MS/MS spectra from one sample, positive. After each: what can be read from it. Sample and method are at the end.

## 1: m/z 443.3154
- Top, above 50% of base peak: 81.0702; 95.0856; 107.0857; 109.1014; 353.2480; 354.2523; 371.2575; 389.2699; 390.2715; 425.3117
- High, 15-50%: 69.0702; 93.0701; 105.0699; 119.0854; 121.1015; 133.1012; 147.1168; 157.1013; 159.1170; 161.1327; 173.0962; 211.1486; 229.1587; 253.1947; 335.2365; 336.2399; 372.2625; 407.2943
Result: Ion formula C28H43O4+; adduct and structure open. Class: Steroids and steroid derivatives. Confidence 1.00. It comes off at 255 s.
Peaks:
- 69.0702: C5H9+
- 81.0702: C6H9+
- 93.0701: C7H9+
- 95.0856: C7H11+
- 105.0699: C8H9+
- 107.0857: C8H11+
- 109.1014: C8H13+
- 119.0854: C9H11+
- 121.1015: C9H13+
- 133.1012: C10H13+
- 147.1168: C11H15+
- 157.1013: C12H13+
- 159.1170: C12H15+
- 161.1327: C12H17+
- 173.0962: C12H13O+
- 211.1486: C16H19+
- 229.1587: C16H21O+
- 253.1947: C19H25+
- 353.2480: C24H33O2+ loss of C4H10O2
- 371.2575: C24H35O3+ loss of C4H8O
- 389.2699: C24H37O4+ loss of C4H6
- 407.2943: C28H39O2+ loss of 2 H2O

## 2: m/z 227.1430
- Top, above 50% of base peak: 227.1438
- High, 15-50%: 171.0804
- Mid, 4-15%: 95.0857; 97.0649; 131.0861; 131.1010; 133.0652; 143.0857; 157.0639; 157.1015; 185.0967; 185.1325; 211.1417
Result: Ion formula C16H19O+; adduct and structure open. Confidence 1.00. It comes off at 254 s.
Peaks:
- 95.0857: C7H11+
- 97.0649: C6H9O+
- 131.0861: C10H11+ loss of C6H8O
- 133.0652: C9H9O+ loss of C7H10
- 143.0857: C11H11+ loss of C5H8O
- 157.1015: C12H13+ loss of C4H6O
- 171.0804: C12H11O+ loss of C4H8
- 185.0967: C13H13O+ loss of C3H6
- 185.1325: C14H17+ loss of C2H2O
- 227.1438: C16H19O+ precursor

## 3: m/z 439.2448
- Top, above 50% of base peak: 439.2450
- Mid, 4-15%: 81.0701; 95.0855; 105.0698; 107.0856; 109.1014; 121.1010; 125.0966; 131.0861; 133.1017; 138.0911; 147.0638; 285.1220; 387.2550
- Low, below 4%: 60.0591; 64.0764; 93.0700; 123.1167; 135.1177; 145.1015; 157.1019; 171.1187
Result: Ion formula C25H36NaO5+; adduct and structure open. Another ion of the same compound would help confirm this. Confidence 0.94. It comes off at 258 s.
Peaks:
- 81.0701: C6H9+
- 93.0700: C7H9+
- 95.0855: C7H11+
- 105.0698: C8H9+
- 107.0856: C8H11+
- 109.1014: C8H13+
- 121.1010: C9H13+
- 123.1167: C9H15+
- 125.0966: C8H13O+
- 131.0861: C10H11+
- 133.1017: C10H13+
- 135.1177: C10H15+
- 145.1015: C11H13+
- 157.1019: C12H13+
- 387.2550: C24H35O4+ loss of CHNaO
- 439.2450: C25H36NaO5+ precursor

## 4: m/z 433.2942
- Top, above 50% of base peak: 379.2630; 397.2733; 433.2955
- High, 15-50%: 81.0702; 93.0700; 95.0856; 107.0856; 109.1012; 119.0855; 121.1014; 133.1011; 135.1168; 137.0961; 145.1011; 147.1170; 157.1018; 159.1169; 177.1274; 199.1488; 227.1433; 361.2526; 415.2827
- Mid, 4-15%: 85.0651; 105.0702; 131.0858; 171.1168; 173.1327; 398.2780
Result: Ion formula C26H41O5+; adduct and structure open. Confidence 0.99. It comes off at 257 s.
Structure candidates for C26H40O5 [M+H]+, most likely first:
- 0.11 CCC1C(=O)C2C3CCC(C(C)CCC(=O)O)C3(C)CC(=O)C2C2(C)CCC(O)CC12
- 0.89 something else
Peaks:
- 81.0702: C6H9+
- 85.0651: C5H9O+
- 93.0700: C7H9+
- 95.0856: C7H11+
- 105.0702: C8H9+
- 107.0856: C8H11+
- 109.1012: C8H13+
- 119.0855: C9H11+
- 121.1014: C9H13+
- 131.0858: C10H11+
- 133.1011: C10H13+
- 135.1168: C10H15+
- 137.0961: C9H13O+
- 145.1011: C11H13+
- 147.1170: C11H15+
- 157.1018: C12H13+
- 159.1169: C12H15+
- 171.1168: C13H15+
- 173.1327: C13H17+
- 177.1274: C12H17O+
- 199.1488: C15H19+
- 227.1433: C16H19O+
- 361.2526: C26H33O+ loss of H8O4
- 379.2630: C26H35O2+ loss of 3 H2O
- 397.2733: C26H37O3+ loss of 2 H2O
- 433.2955: C26H41O5+ precursor

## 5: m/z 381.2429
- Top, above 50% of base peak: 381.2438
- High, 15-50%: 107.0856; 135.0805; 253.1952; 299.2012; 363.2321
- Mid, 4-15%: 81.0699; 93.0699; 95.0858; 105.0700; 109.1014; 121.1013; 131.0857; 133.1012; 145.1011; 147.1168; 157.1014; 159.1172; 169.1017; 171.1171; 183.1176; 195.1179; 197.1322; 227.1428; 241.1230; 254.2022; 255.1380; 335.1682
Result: Tentative composition C25H33O3+. Confidence 0.88. It comes off at 251 s.
Peaks:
- 81.0699: C6H9+
- 93.0699: C7H9+
- 95.0858: C7H11+
- 105.0700: C8H9+
- 107.0856: C8H11+
- 109.1014: C8H13+
- 121.1013: C9H13+
- 131.0857: C10H11+
- 133.1012: C10H13+
- 135.0805: C9H11O+
- 145.1011: C11H13+
- 147.1168: C11H15+
- 157.1014: C12H13+
- 159.1172: C12H15+
- 169.1017: C13H13+
- 171.1171: C13H15+
- 183.1176: C14H15+
- 195.1179: C15H15+
- 197.1322: C15H17+
- 227.1428: C16H19O+
- 241.1230: C16H17O2+
- 253.1952: C19H25+
- 254.2022: C19H26+•
- 255.1380: C17H19O2+
- 299.2012: C20H27O2+ loss of C5H6O
- 363.2321: C25H31O2+ loss of H2O
- 381.2438: C25H33O3+ precursor

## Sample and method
Organism: Rattus norvegicus
MS platform: Q Exactive
Preparation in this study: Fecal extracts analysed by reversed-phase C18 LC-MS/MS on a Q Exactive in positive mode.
Sample metadata: treatment: control diet; material: feces; setting: chronic disruption of rhythms
Dataset: ONR Primary - Rat - fecal
